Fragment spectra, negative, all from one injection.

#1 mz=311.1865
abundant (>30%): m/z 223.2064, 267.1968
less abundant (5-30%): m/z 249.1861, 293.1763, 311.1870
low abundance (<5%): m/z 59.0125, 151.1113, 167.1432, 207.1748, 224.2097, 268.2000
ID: C17H27O5-; most likely C17H28O5 as [M-H]-. No structure assigned. CE 27.5.
Ranked candidates for C17H28O5 [M-H]-: 30% 11-(2-hydroxy-3,4-dimethyl-5-oxofuran-2-yl)undecanoic acid, CC1=C(C)C(O)(CCCCCCCCCCC(=O)O)OC1=O; 7% COC(C)(C)CCCC(C)CC=C(C(=O)O)C(C)=CC(=O)O; 63% other
Fragment ions: 223.2064: C15H27O-; 249.1861: C16H25O2-; 267.1968: C16H27O3-; 293.1763: C17H25O4-; 311.1870: C17H27O5- (precursor)

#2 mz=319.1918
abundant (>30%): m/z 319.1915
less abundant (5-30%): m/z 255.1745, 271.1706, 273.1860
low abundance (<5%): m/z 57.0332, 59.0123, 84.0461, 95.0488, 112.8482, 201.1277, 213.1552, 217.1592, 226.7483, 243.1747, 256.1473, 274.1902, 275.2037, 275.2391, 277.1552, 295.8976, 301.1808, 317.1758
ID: The ion is C19H27O4-. CE 27.5.
Fragment ions: 271.1706: C18H23O2-; 273.1860: C18H25O2-; 301.1808: C19H25O3-; 319.1915: C19H27O4- (precursor)

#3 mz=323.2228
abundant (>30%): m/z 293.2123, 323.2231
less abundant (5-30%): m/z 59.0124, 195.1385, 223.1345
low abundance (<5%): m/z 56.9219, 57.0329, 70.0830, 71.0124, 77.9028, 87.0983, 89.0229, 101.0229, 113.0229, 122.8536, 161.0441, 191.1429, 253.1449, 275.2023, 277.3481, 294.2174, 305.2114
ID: C19H31O4-; most likely C19H32O4 as [M-H]-. No structure assigned. CE 27.5.
Fragment ions: 223.1345: C13H19O3-; 253.1449: C14H21O4-; 275.2023: C18H27O2-; 293.2123: C18H29O3-; 323.2231: C19H31O4- (precursor)

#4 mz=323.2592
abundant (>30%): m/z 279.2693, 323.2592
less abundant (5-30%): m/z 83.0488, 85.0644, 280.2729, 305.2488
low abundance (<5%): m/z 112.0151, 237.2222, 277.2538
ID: The ion is C20H35O3-. CE 27.5.
Fragment ions: 279.2693: C19H35O-; 305.2488: C20H33O2-; 323.2592: C20H35O3- (precursor)

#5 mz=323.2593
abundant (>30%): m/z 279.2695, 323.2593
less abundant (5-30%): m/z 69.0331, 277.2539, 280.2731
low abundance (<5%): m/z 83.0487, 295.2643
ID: The ion is C20H35O3-. CE 27.5.
Fragment ions: 277.2539: C19H33O-; 279.2695: C19H35O-; 323.2593: C20H35O3- (precursor)

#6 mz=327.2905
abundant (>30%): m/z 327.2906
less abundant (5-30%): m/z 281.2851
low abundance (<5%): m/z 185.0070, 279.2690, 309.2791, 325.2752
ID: The ion is C20H39O3-. CE 27.5.
Fragment ions: 281.2851: C19H37O-; 327.2906: C20H39O3- (precursor)

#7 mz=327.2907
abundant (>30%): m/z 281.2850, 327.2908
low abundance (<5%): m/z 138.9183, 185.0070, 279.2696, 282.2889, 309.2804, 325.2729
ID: The ion is C20H39O3-. CE 27.5.
Fragment ions: 279.2696: C19H35O-; 281.2850: C19H37O-; 327.2908: C20H39O3- (precursor)

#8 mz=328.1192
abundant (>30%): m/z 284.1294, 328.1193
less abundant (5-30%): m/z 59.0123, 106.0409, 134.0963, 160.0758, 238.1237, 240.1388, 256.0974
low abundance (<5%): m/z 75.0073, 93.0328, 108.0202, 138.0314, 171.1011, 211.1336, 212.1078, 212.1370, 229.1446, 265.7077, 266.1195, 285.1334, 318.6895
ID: C18H18NO5-; most likely C18H19NO5 as [M-H]-. No structure assigned. CE 27.5.
Fragment ions: 238.1237: C16H16NO-; 266.1195: C17H16NO2-; 284.1294: C17H18NO3-; 328.1193: C18H18NO5- (precursor)

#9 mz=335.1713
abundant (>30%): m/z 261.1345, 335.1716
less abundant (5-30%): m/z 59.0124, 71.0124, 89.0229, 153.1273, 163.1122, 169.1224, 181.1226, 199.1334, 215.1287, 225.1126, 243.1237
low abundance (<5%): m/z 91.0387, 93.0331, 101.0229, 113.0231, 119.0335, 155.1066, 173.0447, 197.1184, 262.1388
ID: The ion is C15H27O8-. CE 27.5.
Fragment ions: 215.1287: C11H19O4-; 243.1237: C12H19O5-; 261.1345: C12H21O6-; 335.1716: C15H27O8- (precursor)

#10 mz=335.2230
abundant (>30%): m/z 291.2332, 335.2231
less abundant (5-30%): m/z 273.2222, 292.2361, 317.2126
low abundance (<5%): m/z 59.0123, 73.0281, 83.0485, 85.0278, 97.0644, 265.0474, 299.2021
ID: C20H31O4-; most likely C20H32O4 as [M-H]-. No structure assigned. CE 27.5.
Ranked candidates for C20H32O4 [M-H]-: 12% O=C(O)c1c(O)cccc1CCCCCCCCCCCCCO (in silico); 88% other
Fragment ions: 273.2222: C19H29O-; 291.2332: C19H31O2-; 317.2126: C20H29O3-; 335.2231: C20H31O4- (precursor)

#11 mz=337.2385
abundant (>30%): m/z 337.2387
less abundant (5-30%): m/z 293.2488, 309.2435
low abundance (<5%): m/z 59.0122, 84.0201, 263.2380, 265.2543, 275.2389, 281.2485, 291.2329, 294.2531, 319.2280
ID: The ion is C20H33O4-. CE 27.5.
Fragment ions: 263.2380: C18H31O-; 265.2543: C18H33O-; 275.2389: C19H31O-; 291.2329: C19H31O2-; 293.2488: C19H33O2-; 309.2435: C19H33O3-; 319.2280: C20H31O3-; 337.2387: C20H33O4- (precursor)

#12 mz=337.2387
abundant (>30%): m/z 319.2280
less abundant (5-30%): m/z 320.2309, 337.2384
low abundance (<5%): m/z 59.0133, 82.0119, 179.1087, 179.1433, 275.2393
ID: The ion is C20H33O4-. CE 27.5.
Fragment ions: 59.0133: C2H3O2-; 319.2280: C20H31O3-; 337.2384: C20H33O4- (precursor)

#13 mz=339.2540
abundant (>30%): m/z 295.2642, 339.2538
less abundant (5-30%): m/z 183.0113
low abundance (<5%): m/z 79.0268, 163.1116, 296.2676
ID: The ion is C20H35O4-. CE 27.5.
Fragment ions: 295.2642: C19H35O2-; 339.2538: C20H35O4- (precursor)

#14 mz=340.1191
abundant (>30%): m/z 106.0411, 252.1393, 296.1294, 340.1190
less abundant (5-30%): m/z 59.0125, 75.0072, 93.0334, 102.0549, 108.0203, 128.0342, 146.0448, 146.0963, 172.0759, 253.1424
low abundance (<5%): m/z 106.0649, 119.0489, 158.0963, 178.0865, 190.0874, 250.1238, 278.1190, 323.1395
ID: C19H18NO5-; most likely C19H19NO5 as [M-H]-. No structure assigned. CE 27.5.
Fragment ions: 250.1238: C17H16NO-; 252.1393: C17H18NO-; 278.1190: C18H16NO2-; 296.1294: C18H18NO3-; 340.1190: C19H18NO5- (precursor)

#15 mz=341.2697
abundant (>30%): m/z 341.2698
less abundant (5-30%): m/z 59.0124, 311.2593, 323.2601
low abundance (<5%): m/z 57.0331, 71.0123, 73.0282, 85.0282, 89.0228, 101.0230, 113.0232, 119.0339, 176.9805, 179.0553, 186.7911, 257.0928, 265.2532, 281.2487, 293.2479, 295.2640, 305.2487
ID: The ion is C20H37O4-. CE 27.5.
Fragment ions: 281.2487: C18H33O2-; 305.2487: C20H33O2-; 311.2593: C19H35O3-; 323.2601: C20H35O3-; 341.2698: C20H37O4- (precursor)

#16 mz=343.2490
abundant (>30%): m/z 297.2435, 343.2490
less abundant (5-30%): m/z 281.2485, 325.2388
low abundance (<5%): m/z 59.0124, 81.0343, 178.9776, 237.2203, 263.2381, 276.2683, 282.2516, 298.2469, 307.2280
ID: The ion is C19H35O5-. CE 27.5.
Fragment ions: 263.2381: C18H31O-; 281.2485: C18H33O2-; 297.2435: C18H33O3-; 307.2280: C19H31O3-; 325.2388: C19H33O4-; 343.2490: C19H35O5- (precursor)

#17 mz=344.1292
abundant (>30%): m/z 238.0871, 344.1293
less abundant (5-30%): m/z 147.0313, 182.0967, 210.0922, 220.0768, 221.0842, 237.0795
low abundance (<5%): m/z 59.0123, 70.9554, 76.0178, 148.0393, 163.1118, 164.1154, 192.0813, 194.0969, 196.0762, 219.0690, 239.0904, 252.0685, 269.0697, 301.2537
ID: C22H18NO3-; most likely C22H19NO3 as [M-H]-. No structure assigned. CE 27.5.
Fragment ions: 210.0922: C14H12NO-; 220.0768: C15H10NO-; 237.0795: C15H11NO2-•; 238.0871: C15H12NO2-; 344.1293: C22H18NO3- (precursor)

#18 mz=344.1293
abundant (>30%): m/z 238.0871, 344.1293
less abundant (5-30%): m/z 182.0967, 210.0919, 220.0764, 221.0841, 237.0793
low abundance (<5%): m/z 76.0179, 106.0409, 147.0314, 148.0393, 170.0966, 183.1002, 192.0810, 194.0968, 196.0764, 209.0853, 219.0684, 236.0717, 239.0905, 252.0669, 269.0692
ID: C22H18NO3-; most likely C22H19NO3 as [M-H]-. No structure assigned. CE 27.5.
Fragment ions: 237.0793: C15H11NO2-•; 238.0871: C15H12NO2-; 344.1293: C22H18NO3- (precursor)

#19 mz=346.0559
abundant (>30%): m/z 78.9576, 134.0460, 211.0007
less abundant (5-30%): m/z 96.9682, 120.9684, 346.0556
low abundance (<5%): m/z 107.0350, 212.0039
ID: Level 2: 3'-AMP | C10H14N5O7P | [M-H]- | Nc1ncnc2c1ncn2C1OC(CO)C(OP(=O)(O)O)C1O. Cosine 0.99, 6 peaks. CE 27.5.
Fragment ions: 107.0350: C3H7O4-; 134.0460: C4H8NO4-; 346.0556: C10H13N5O7P- (precursor)

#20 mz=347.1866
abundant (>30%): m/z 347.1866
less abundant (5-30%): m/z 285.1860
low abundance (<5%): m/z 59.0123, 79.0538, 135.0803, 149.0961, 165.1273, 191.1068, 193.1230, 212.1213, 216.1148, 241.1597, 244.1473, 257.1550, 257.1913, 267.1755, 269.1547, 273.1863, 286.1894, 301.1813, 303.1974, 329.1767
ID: The ion is C20H27O5-. CE 27.5.
Fragment ions: 193.1230: C12H17O2-; 241.1597: C17H21O-; 257.1550: C17H21O2-; 257.1913: C18H25O-; 267.1755: C19H23O-; 269.1547: C18H21O2-; 273.1863: C18H25O2-; 285.1860: C19H25O2-; 301.1813: C19H25O3-; 303.1974: C19H27O3-; 329.1767: C20H25O4-; 347.1866: C20H27O5- (precursor)

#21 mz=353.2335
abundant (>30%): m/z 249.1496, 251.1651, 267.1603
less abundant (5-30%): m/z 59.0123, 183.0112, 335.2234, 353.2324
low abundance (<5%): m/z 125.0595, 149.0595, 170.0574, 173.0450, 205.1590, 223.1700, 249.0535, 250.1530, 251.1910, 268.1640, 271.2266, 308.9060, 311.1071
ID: The ion is C20H33O5-. CE 27.5.
Fragment ions: 223.1700: C14H23O2-; 249.1496: C15H21O3-; 251.1651: C15H23O3-; 267.1603: C15H23O4-; 335.2234: C20H31O4-; 353.2324: C20H33O5- (precursor)

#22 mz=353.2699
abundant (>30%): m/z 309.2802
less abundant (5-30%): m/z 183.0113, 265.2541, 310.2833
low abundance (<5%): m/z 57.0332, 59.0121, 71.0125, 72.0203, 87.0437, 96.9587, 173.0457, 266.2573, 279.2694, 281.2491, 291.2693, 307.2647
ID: C21H37O4-; most likely C21H38O4 as [M-H]-. No structure assigned. Class: Fatty Acyls. CE 27.5.
Fragment ions: 265.2541: C18H33O-; 279.2694: C19H35O-; 281.2491: C18H33O2-; 309.2802: C20H37O2-

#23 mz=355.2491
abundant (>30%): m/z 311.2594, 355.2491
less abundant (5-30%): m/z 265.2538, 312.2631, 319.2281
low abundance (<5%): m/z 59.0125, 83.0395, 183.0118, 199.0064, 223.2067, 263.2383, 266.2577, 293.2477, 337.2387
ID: C20H35O5-; most likely C20H36O5 as [M-H]-. No structure assigned. CE 27.5.
Fragment ions: 265.2538: C18H33O-; 311.2594: C19H35O3-; 319.2281: C20H31O3-; 337.2387: C20H33O4-; 355.2491: C20H35O5- (precursor)

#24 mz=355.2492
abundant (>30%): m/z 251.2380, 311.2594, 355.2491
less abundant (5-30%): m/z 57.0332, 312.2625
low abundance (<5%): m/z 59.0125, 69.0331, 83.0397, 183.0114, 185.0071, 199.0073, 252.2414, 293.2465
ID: The ion is C20H35O5-. CE 27.5.
Fragment ions: 251.2380: C17H31O-; 311.2594: C19H35O3-; 355.2491: C20H35O5- (precursor)

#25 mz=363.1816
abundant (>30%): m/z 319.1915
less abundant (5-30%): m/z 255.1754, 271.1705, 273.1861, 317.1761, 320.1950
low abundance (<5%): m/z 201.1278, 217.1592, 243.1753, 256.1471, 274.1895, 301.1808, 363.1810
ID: The ion is C20H27O6-. CE 27.5.
Fragment ions: 255.1754: C18H23O-; 271.1705: C18H23O2-; 273.1861: C18H25O2-; 317.1761: C19H25O4-; 319.1915: C19H27O4-; 363.1810: C20H27O6- (precursor)

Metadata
Source given for the study: Marchantia polymorpha
Instrument: Q Exactive
Dataset: Reference metabolome of Marchantia polymorpha, several tissues, redundant spectra removed
